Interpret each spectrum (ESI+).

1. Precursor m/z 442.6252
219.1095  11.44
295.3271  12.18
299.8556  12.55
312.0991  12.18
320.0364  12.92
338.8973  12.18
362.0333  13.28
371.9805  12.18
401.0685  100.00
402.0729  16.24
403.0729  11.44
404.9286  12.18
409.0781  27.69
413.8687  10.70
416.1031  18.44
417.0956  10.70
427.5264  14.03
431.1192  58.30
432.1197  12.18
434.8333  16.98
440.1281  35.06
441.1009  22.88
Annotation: Unassigned. Observed at 315 s.

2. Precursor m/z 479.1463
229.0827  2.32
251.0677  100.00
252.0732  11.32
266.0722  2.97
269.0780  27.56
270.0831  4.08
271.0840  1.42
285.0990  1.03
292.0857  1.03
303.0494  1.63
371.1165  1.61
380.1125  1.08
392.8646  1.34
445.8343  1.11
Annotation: The ion is C28H24NaO6+. Likely class: Coumarins and derivatives. Observed at 328 s.
Peaks:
- 269.0780 C14H14NaO4+

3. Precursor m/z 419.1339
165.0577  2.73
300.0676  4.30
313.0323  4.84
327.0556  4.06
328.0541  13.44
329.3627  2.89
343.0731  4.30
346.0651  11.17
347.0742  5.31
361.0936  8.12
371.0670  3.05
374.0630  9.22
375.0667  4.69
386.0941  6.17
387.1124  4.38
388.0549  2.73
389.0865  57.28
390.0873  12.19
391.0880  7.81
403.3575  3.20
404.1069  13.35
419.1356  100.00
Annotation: C21H23O9+; most likely C21H22O9 as [M+H]+. No structure assigned. Likely class: Flavonoids. Observed at 338 s.
Peaks:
- 419.1356 C21H23O9+ precursor
- 389.0865 C19H17O9+
- 361.0936 C18H17O8+
- 347.0742 C17H15O8+

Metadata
Species: Citrus sinensis
Mass spectrometer: maXis 4G
Preparation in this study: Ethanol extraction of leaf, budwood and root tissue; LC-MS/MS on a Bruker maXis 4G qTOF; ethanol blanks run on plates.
Extract: ethanol
Strain: Hamlin scion
Material: Leaf
Data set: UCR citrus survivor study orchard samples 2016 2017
